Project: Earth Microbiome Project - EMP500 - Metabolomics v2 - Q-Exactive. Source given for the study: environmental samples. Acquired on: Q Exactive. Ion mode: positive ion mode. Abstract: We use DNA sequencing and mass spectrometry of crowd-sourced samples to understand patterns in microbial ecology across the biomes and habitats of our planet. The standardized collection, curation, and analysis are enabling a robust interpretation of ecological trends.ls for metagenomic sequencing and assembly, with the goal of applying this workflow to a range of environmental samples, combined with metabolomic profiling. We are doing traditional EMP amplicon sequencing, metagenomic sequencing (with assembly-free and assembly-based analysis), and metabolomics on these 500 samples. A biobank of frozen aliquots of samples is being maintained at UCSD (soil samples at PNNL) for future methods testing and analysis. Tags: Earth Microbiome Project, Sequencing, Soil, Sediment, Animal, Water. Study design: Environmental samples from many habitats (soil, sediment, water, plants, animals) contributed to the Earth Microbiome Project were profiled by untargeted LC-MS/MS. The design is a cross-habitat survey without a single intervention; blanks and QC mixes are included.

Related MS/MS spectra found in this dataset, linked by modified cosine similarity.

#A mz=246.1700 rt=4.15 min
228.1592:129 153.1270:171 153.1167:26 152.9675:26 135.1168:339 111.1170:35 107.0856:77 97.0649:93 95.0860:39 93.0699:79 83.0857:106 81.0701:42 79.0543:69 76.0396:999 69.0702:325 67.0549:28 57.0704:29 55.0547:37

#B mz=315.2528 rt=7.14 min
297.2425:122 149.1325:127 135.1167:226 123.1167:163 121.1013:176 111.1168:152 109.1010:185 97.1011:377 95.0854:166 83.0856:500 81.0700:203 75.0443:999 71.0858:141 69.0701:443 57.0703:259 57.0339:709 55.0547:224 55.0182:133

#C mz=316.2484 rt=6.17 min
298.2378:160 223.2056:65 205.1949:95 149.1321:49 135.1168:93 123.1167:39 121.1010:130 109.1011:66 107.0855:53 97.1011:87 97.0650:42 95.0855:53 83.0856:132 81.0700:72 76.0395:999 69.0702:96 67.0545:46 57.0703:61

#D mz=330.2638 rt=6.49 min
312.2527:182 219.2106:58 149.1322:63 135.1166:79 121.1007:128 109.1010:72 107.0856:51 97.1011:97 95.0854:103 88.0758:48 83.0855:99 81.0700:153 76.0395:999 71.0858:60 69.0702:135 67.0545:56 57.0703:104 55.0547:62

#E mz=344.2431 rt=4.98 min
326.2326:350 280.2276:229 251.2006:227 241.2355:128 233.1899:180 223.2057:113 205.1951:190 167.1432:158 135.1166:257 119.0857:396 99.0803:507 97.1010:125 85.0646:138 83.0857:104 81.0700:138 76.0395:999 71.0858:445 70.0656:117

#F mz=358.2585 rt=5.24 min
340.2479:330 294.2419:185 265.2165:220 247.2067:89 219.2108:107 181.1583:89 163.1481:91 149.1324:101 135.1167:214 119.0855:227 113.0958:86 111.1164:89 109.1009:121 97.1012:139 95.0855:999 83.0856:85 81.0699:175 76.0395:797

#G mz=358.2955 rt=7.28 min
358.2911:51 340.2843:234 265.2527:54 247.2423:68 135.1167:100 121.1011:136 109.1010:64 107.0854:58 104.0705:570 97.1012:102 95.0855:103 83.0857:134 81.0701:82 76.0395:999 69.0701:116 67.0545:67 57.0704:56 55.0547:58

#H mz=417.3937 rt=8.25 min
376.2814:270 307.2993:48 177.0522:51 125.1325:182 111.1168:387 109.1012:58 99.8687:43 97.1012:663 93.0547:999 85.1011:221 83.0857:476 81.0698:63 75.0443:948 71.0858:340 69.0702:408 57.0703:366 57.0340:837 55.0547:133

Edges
D - C: 14.0154 (+CH2)
G - D: 28.0317 (+C2H4)
D - A: 84.0938 (+C6H12)
F - D: 27.9948 (+CO)
C - B: 0.9955 (+N -CH)
F - E: 14.0155 (+CH2)
H - B: 102.1409 (+C7H18)

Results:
D: [M+H]+, C18H35NO4, CCCCCCCCCCCCCC(O)CC(=O)NCC(=O)O, 3-hydroxyhexadecanoyl glycine [level 2] Chain, branch and double-bond positions are not determined.
C: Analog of 3-hydroxyhexadecanoyl glycine (CCCCCCCCCCCCCC(O)CC(=O)NCC(=O)O); mass difference -14.0157, -CH2. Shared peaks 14, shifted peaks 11. Ion C17H34NO4+, neutral C17H33NO4. Most simply one CH2 fewer (demethylated form or lower homolog), position undetermined.
G: The ion is C20H40NO4+.
A: The ion is C12H24NO4+. Likely class: Carboxylic acids and derivatives.
F: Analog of 3-hydroxytetradecanoyl glycine (CCCCCCCCCCCC(O)CC(=O)NCC(=O)O); mass difference +56.0262, +C3H4O. 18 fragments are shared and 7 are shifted. Ion C19H36NO5+, neutral C19H35NO5. Treat the relationship as a lead only.
B: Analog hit: MG 18:1 | [M+H]+ | delta -42.0470 | -C3H6. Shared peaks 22, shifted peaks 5. That gives C18H34O4 ([M+H]+). Treat the relationship as a lead only.
E: Likely formula C18H33NO5 ([M+H]+, ion C18H34NO5+).
H: Likely formula C25H52O4 ([M+H]+, ion C25H53O4+).
